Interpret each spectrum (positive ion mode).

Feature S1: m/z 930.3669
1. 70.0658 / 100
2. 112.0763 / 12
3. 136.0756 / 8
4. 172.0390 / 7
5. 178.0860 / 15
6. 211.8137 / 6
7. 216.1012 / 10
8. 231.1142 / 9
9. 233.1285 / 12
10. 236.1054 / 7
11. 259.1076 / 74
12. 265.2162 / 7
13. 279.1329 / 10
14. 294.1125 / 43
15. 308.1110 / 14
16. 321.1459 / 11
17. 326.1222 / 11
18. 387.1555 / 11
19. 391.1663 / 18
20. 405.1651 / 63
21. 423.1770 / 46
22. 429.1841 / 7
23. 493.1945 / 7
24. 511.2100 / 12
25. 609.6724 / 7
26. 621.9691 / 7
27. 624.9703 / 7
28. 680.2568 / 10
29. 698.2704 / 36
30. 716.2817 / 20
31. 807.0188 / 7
Unknown. Elutes at 6.0 min.

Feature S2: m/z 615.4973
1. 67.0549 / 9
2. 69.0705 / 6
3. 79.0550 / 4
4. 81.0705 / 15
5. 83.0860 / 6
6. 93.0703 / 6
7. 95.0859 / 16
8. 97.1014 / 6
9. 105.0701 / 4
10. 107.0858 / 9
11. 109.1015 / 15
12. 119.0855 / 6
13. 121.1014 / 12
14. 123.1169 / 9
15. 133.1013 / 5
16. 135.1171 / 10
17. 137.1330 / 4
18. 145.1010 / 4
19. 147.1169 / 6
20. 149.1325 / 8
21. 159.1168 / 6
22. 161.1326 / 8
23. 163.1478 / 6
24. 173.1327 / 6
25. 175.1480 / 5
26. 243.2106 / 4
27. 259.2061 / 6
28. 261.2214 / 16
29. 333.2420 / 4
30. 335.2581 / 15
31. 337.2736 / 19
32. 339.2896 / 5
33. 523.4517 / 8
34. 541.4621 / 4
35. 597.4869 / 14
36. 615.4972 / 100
Likely formula C39H66O5 ([M+H]+, ion C39H67O5+). Elutes at 7.5 min.
Annotated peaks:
  615.4972 = C39H67O5+ (precursor)
  597.4869 = C39H65O4+ loss of H2O
  541.4621 = C36H61O3+ loss of C3H6O2
  523.4517 = C36H59O2+ loss of C3H8O3
  339.2896 = C21H39O3+
  337.2736 = C21H37O3+
  335.2581 = C21H35O3+
  333.2420 = C21H33O3+
  261.2214 = C18H29O+
  259.2061 = C18H27O+
  243.2106 = C18H27+
  175.1480 = C13H19+
  173.1327 = C13H17+
  163.1478 = C12H19+
  161.1326 = C12H17+
  159.1168 = C12H15+
  149.1325 = C11H17+
  147.1169 = C11H15+
  145.1010 = C11H13+
  137.1330 = C10H17+
  135.1171 = C10H15+
  133.1013 = C10H13+
  123.1169 = C9H15+
  121.1014 = C9H13+
  119.0855 = C9H11+
  109.1015 = C8H13+
  107.0858 = C8H11+
  105.0701 = C8H9+
  97.1014 = C7H13+
  95.0859 = C7H11+
  93.0703 = C7H9+
  83.0860 = C6H11+
  81.0705 = C6H9+
  79.0550 = C6H7+
  69.0705 = C5H9+
  67.0549 = C5H7+

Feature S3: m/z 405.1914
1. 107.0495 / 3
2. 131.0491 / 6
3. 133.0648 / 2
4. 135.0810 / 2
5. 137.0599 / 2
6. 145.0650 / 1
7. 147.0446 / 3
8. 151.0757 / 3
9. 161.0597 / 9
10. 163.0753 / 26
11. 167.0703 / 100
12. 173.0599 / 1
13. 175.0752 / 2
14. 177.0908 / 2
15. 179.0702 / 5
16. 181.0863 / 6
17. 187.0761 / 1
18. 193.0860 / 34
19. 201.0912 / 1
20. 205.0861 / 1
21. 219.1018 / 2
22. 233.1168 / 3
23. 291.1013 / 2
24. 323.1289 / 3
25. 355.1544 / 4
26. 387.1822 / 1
Composition C22H29O7+; not identified further. Elutes at 6.3 min.
Annotated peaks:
  193.0860 = C11H13O3+
  181.0863 = C10H13O3+
  179.0702 = C10H11O3+
  167.0703 = C9H11O3+
  163.0753 = C10H11O2+
  161.0597 = C10H9O2+
  131.0491 = C9H7O+

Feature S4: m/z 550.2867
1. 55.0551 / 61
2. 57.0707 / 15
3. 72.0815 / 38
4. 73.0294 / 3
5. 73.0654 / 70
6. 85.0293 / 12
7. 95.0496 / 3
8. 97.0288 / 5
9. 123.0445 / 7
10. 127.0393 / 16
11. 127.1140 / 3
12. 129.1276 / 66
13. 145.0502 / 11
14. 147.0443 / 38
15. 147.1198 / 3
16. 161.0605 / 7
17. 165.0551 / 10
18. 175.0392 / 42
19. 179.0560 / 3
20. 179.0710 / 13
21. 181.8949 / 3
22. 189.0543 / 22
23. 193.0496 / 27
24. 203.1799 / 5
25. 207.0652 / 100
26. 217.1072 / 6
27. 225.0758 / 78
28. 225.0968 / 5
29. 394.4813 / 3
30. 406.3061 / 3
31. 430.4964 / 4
Composition C25H44NO12+; not identified further. Elutes at 5.9 min.
Annotated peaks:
  225.0968 = C8H17O7+
  225.0758 = C11H13O5+
  217.1072 = C10H17O5+
  207.0652 = C11H11O4+
  203.1799 = C15H23+
  193.0496 = C10H9O4+
  189.0543 = C11H9O3+
  179.0710 = C10H11O3+
  175.0392 = C10H7O3+
  165.0551 = C9H9O3+
  161.0605 = C10H9O2+
  147.0443 = C9H7O2+
  145.0502 = C6H9O4+
  129.1276 = C8H17O+
  127.0393 = C6H7O3+
  123.0445 = C7H7O2+
  97.0288 = C5H5O2+
  85.0293 = C4H5O2+
  73.0654 = C4H9O+
  57.0707 = C4H9+
  55.0551 = C4H7+

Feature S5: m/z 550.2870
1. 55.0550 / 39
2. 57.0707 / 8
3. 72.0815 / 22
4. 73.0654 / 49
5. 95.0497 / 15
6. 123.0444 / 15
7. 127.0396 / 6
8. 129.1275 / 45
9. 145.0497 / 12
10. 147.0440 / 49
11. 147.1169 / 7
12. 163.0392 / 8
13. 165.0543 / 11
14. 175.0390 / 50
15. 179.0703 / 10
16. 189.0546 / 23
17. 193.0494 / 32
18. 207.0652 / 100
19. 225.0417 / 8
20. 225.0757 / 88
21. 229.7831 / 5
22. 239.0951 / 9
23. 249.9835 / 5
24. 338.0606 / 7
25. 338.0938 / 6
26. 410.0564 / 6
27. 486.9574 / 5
Composition C25H44NO12+; not identified further. Likely class: Prenol lipids. Elutes at 6.3 min.
Annotated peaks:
  249.9835 = C6H4NO10+
  225.0757 = C11H13O5+
  207.0652 = C11H11O4+
  193.0494 = C10H9O4+
  189.0546 = C11H9O3+
  179.0703 = C10H11O3+
  175.0390 = C10H7O3+
  165.0543 = C9H9O3+
  163.0392 = C9H7O3+
  147.1169 = C11H15+
  147.0440 = C9H7O2+
  145.0497 = C6H9O4+
  129.1275 = C8H17O+
  127.0396 = C6H7O3+
  123.0444 = C7H7O2+
  95.0497 = C6H7O+
  73.0654 = C4H9O+
  57.0707 = C4H9+
  55.0550 = C4H7+

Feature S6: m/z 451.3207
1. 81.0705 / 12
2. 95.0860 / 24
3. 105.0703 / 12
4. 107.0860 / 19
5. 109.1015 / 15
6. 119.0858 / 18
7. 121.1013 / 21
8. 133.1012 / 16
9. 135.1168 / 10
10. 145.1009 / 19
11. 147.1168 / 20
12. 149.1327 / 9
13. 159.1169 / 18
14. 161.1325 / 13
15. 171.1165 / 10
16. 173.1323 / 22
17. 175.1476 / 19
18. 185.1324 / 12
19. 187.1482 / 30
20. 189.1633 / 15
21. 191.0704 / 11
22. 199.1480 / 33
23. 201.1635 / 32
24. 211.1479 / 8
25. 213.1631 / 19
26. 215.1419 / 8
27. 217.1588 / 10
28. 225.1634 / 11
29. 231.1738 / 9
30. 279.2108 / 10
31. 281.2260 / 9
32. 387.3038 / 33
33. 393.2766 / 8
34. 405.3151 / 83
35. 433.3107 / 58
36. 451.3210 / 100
Level 3: C30H42O3 | [M+H]+ | Dysolenticin B or isomer | C1CC2(C)C(C3=CC(C=C(C)C)OC3=O)CCC2(C)C2=CCC3C(C)(C)C(=O)CCC3(C)C12. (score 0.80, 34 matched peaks). Elutes at 7.2 min.
Annotated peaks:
  451.3210 = C30H43O3+ (precursor)
  433.3107 = C30H41O2+ loss of H2O
  405.3151 = C29H41O+ loss of CH2O2
  387.3038 = C29H39+ loss of CH2O2 + H2O
  279.2108 = C21H27+
  231.1738 = C16H23O+
  225.1634 = C17H21+
  217.1588 = C15H21O+
  213.1631 = C16H21+
  211.1479 = C16H19+
  201.1635 = C15H21+
  199.1480 = C15H19+
  189.1633 = C14H21+
  187.1482 = C14H19+
  185.1324 = C14H17+
  175.1476 = C13H19+
  173.1323 = C13H17+
  171.1165 = C13H15+
  161.1325 = C12H17+
  159.1169 = C12H15+
  149.1327 = C11H17+
  147.1168 = C11H15+
  145.1009 = C11H13+
  135.1168 = C10H15+
  133.1012 = C10H13+
  121.1013 = C9H13+
  119.0858 = C9H11+
  107.0860 = C8H11+

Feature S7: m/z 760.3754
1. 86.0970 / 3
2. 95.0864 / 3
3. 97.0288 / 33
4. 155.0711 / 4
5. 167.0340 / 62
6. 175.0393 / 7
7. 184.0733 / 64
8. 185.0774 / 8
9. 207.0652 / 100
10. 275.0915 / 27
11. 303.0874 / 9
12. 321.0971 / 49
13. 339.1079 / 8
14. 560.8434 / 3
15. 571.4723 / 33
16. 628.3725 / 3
No confident match or formula. Elutes at 6.8 min.

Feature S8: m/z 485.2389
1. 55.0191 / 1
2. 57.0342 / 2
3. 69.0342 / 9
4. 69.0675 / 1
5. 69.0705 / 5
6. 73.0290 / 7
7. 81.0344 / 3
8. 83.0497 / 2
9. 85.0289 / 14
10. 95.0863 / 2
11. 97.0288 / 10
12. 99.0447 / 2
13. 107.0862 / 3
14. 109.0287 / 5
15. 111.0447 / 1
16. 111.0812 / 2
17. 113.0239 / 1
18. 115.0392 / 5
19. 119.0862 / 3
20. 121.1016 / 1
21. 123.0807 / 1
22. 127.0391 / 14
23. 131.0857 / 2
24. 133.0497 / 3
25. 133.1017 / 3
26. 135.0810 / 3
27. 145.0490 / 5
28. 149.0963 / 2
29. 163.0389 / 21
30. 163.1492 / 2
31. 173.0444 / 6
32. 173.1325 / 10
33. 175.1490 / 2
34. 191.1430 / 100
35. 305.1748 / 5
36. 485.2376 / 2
Composition C24H37O10+; not identified further. Elutes at 6.6 min.
Annotated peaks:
  485.2376 = C24H37O10+ (precursor)
  305.1748 = C18H25O4+
  191.1430 = C13H19O+
  173.1325 = C13H17+
  173.0444 = C7H9O5+
  163.0389 = C9H7O3+
  145.0490 = C6H9O4+
  127.0391 = C6H7O3+
  115.0392 = C5H7O3+
  109.0287 = C6H5O2+
  97.0288 = C5H5O2+
  85.0289 = C4H5O2+
  73.0290 = C3H5O2+
  69.0705 = C5H9+
  69.0342 = C4H5O+

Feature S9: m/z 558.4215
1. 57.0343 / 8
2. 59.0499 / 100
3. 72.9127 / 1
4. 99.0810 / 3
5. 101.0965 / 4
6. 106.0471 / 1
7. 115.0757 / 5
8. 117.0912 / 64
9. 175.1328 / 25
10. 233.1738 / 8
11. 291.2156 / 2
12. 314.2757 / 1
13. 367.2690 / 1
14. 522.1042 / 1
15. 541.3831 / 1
Best structure, with high confidence: PPG (9), CC(O)COC(C)COC(C)COC(C)COC(C)COC(C)COC(C)COC(C)COC(C)CO (C27H56O10, [M+NH4]+). Elutes at 7.1 min.
Annotated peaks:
  233.1738 = C12H25O4+
  175.1328 = C9H19O3+
  117.0912 = C6H13O2+
  115.0757 = C6H11O2+
  59.0499 = C3H7O+
  57.0343 = C3H5O+
Structure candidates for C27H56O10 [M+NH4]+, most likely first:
  97% PPG (9), CC(O)COC(C)COC(C)COC(C)COC(C)COC(C)COC(C)COC(C)COC(C)CO
  3% other

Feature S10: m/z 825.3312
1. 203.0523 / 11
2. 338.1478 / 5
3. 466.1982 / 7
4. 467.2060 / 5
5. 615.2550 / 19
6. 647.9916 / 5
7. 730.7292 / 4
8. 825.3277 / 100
Unassigned. Elutes at 6.7 min.

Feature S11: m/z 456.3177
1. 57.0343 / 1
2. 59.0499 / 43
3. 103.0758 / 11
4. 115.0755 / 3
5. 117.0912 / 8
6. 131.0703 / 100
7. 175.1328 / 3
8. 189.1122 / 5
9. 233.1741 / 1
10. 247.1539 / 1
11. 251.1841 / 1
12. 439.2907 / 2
Likely formula C21H42O9 ([M+NH4]+, ion C21H46NO9+). Elutes at 6.3 min.
Annotated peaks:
  189.1122 = C9H17O4+
  131.0703 = C6H11O3+
  117.0912 = C6H13O2+
  103.0758 = C5H11O2+
  59.0499 = C3H7O+
Structure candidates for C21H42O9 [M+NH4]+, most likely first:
  15% CC(O)COC(C)COC(C)COC(C)COC(C)COC(C)COC(C)C(=O)O (in silico)
  5% CC(O)COC(C)COC(C)COC(C)COC(C)COC(C)COCCC(=O)O
  80% other

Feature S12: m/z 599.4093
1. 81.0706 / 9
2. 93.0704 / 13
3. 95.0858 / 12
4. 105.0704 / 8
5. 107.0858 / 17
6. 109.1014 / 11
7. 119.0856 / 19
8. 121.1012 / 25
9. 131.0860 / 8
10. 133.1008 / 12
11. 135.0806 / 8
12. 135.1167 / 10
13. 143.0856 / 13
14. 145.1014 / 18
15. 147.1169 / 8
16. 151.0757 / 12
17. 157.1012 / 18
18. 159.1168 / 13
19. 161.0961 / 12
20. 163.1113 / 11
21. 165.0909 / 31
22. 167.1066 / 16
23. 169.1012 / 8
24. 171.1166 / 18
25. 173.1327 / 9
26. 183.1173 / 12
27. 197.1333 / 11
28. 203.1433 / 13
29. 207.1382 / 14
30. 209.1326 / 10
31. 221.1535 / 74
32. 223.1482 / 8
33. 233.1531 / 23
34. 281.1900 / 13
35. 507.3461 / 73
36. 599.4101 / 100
Composition C40H55O4+; not identified further. Elutes at 7.4 min.
Annotated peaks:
  599.4101 = C40H55O4+ (precursor)
  507.3461 = C33H47O4+ loss of C7H8
  281.1900 = C20H25O+
  233.1531 = C15H21O2+
  223.1482 = C17H19+
  221.1535 = C14H21O2+
  209.1326 = C16H17+
  207.1382 = C13H19O2+
  203.1433 = C14H19O+
  197.1333 = C15H17+
  183.1173 = C14H15+
  173.1327 = C13H17+
  171.1166 = C13H15+
  169.1012 = C13H13+
  167.1066 = C10H15O2+
  165.0909 = C10H13O2+
  163.1113 = C11H15O+
  161.0961 = C11H13O+
  159.1168 = C12H15+
  157.1012 = C12H13+
  151.0757 = C9H11O2+
  147.1169 = C11H15+
  145.1014 = C11H13+
  143.0856 = C11H11+
  135.1167 = C10H15+
  135.0806 = C9H11O+
  133.1008 = C10H13+
  131.0860 = C10H11+
  121.1012 = C9H13+
  119.0856 = C9H11+
  109.1014 = C8H13+
  107.0858 = C8H11+
  105.0704 = C8H9+
  95.0858 = C7H11+
  93.0704 = C7H9+
  81.0706 = C6H9+

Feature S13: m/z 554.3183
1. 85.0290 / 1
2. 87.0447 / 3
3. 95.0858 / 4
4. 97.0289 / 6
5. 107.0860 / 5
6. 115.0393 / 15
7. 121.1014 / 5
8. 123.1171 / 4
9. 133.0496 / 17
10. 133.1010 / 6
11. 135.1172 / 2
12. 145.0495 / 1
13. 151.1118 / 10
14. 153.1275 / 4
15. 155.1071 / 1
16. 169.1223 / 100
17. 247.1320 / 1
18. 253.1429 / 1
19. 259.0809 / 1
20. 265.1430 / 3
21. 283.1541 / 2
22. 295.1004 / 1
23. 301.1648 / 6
Likely formula C25H44O12 ([M+NH4]+, ion C25H48NO12+). Elutes at 5.9 min.
Annotated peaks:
  301.1648 = C15H25O6+
  169.1223 = C10H17O2+
  153.1275 = C10H17O+
  151.1118 = C10H15O+
  133.1010 = C10H13+
  133.0496 = C5H9O4+
  121.1014 = C9H13+
  115.0393 = C5H7O3+
  107.0860 = C8H11+
  97.0289 = C5H5O2+

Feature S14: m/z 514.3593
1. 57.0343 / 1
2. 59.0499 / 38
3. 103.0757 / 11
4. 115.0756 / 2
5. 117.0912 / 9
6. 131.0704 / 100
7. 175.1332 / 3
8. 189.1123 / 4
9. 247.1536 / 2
Likely formula C24H48O10 ([M+NH4]+, ion C24H52NO10+). Elutes at 6.7 min.
Annotated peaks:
  189.1123 = C9H17O4+
  131.0704 = C6H11O3+
  117.0912 = C6H13O2+
  103.0757 = C5H11O2+
  59.0499 = C3H7O+
Structure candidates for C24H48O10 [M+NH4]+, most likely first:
  16% CC(O)COC(C)COC(C)COC(C)COC(C)COC(C)COC(C)COC(C)C(=O)O (in silico)
  8% CC(O)COC(C)COC(C)COC(C)C(=O)OC(C)COC(C)COC(C)COC(C)CO
  4% CC(O)COC(C)COC(C)COC(C)COC(C)COC(C)COC(C)COCCC(=O)O
  72% other

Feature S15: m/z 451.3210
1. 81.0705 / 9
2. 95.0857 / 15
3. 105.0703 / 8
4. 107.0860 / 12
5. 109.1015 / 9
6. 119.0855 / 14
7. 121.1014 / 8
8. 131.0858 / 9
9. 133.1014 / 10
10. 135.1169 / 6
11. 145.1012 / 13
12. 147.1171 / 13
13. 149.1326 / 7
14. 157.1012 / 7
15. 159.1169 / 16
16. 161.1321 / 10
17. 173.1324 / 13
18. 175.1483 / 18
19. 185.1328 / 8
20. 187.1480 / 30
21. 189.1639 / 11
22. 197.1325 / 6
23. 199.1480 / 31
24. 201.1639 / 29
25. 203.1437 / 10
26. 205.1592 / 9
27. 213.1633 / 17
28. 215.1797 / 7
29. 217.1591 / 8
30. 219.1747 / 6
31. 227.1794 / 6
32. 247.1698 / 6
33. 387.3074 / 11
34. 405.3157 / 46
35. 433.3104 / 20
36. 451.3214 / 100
Composition C30H43O3+; not identified further. Elutes at 5.9 min.
Annotated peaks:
  451.3214 = C30H43O3+ (precursor)
  433.3104 = C30H41O2+ loss of H2O
  405.3157 = C29H41O+ loss of CH2O2
  247.1698 = C16H23O2+
  227.1794 = C17H23+
  219.1747 = C15H23O+
  217.1591 = C15H21O+
  215.1797 = C16H23+
  213.1633 = C16H21+
  205.1592 = C14H21O+
  203.1437 = C14H19O+
  201.1639 = C15H21+
  199.1480 = C15H19+
  197.1325 = C15H17+
  189.1639 = C14H21+
  187.1480 = C14H19+
  185.1328 = C14H17+
  175.1483 = C13H19+
  173.1324 = C13H17+
  161.1321 = C12H17+
  159.1169 = C12H15+
  157.1012 = C12H13+
  149.1326 = C11H17+
  147.1171 = C11H15+
  145.1012 = C11H13+
  135.1169 = C10H15+
  133.1014 = C10H13+
  131.0858 = C10H11+
  121.1014 = C9H13+
  119.0855 = C9H11+
  109.1015 = C8H13+
  107.0860 = C8H11+
  105.0703 = C8H9+
  95.0857 = C7H11+
  81.0705 = C6H9+

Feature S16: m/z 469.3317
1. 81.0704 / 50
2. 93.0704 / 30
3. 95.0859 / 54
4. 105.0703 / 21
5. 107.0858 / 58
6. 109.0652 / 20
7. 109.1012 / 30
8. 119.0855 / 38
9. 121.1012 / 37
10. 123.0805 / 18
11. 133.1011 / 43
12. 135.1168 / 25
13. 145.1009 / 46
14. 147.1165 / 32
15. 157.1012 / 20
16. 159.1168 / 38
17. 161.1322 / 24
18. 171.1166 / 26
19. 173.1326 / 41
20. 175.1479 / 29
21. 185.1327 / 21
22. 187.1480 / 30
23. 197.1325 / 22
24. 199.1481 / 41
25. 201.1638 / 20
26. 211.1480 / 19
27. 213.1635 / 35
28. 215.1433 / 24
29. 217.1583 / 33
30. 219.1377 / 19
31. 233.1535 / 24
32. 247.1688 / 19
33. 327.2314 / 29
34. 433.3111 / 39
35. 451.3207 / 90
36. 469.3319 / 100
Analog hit: Asiatic Acid | CC1CCC2(C(=O)O)CCC3(C)C(=CCC4C5(C)CC(O)C(O)C(C)(CO)C5CCC43C)C2C1C | [M+H-H2O]+ | delta -2.0157 | -H2. That gives C30H45O4+. The formula is firmer than the structure. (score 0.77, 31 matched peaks). Elutes at 6.5 min.
Annotated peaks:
  469.3319 = C30H45O4+ (precursor)
  451.3207 = C30H43O3+ loss of H2O
  433.3111 = C30H41O2+ loss of 2 H2O
  247.1688 = C16H23O2+
  217.1583 = C15H21O+
  213.1635 = C16H21+
  211.1480 = C16H19+
  201.1638 = C15H21+
  199.1481 = C15H19+
  197.1325 = C15H17+
  187.1480 = C14H19+
  185.1327 = C14H17+
  175.1479 = C13H19+
  173.1326 = C13H17+
  171.1166 = C13H15+
  161.1322 = C12H17+
  159.1168 = C12H15+
  157.1012 = C12H13+
  147.1165 = C11H15+
  145.1009 = C11H13+
  135.1168 = C10H15+
  133.1011 = C10H13+
  123.0805 = C8H11O+
  121.1012 = C9H13+
  119.0855 = C9H11+
  109.1012 = C8H13+
  107.0858 = C8H11+
  105.0703 = C8H9+
  95.0859 = C7H11+
  93.0704 = C7H9+
  81.0704 = C6H9+

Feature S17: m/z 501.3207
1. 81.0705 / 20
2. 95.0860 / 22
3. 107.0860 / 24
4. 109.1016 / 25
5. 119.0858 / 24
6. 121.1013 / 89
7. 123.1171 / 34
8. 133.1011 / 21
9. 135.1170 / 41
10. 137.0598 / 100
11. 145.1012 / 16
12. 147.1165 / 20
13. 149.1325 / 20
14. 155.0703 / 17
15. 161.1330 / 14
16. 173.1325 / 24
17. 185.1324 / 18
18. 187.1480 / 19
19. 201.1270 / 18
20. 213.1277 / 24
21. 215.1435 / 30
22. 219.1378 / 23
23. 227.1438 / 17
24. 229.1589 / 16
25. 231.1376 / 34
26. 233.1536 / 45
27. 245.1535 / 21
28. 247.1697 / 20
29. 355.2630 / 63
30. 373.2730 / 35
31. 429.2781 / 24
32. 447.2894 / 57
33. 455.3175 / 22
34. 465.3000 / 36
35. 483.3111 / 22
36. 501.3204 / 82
Composition C30H45O6+; not identified further. Elutes at 7.5 min.
Annotated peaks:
  501.3204 = C30H45O6+ (precursor)
  483.3111 = C30H43O5+ loss of H2O
  465.3000 = C30H41O4+ loss of 2 H2O
  447.2894 = C30H39O3+ loss of 3 H2O
  429.2781 = C30H37O2+ loss of H8O4
  373.2730 = C24H37O3+
  355.2630 = C24H35O2+
  247.1697 = C16H23O2+
  245.1535 = C16H21O2+
  233.1536 = C15H21O2+
  231.1376 = C15H19O2+
  229.1589 = C16H21O+
  227.1438 = C16H19O+
  219.1378 = C14H19O2+
  215.1435 = C15H19O+
  213.1277 = C15H17O+
  201.1270 = C14H17O+
  187.1480 = C14H19+
  185.1324 = C14H17+
  173.1325 = C13H17+
  161.1330 = C12H17+
  155.0703 = C8H11O3+
  149.1325 = C11H17+
  147.1165 = C11H15+
  145.1012 = C11H13+
  137.0598 = C8H9O2+
  135.1170 = C10H15+
  133.1011 = C10H13+
  123.1171 = C9H15+
  121.1013 = C9H13+
  119.0858 = C9H11+
  109.1016 = C8H13+
  107.0860 = C8H11+
  95.0860 = C7H11+
  81.0705 = C6H9+

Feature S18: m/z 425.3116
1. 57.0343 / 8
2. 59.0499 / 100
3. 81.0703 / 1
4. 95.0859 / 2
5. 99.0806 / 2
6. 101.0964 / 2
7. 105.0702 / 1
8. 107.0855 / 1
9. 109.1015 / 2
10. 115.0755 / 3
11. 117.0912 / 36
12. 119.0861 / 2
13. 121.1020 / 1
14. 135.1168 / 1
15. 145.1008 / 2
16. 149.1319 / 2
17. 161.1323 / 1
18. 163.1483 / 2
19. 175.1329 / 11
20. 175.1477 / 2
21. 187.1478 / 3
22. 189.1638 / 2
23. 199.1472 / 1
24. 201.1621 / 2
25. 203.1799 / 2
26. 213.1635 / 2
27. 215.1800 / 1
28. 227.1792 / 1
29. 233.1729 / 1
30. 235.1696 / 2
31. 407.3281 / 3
PPG (7), C21H44O8, [M+H]+, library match (level 2). SMILES CC(O)COC(C)COC(C)COC(C)COC(C)COC(C)COC(C)CO. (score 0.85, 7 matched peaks). Elutes at 6.2 min.
Annotated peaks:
  175.1329 = C9H19O3+
  117.0912 = C6H13O2+
  115.0755 = C6H11O2+
  99.0806 = C6H11O+
  59.0499 = C3H7O+
  57.0343 = C3H5O+

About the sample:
Organism or sample type: Gardenia jasminoides
Acquired on: Orbitrap Fusion
Run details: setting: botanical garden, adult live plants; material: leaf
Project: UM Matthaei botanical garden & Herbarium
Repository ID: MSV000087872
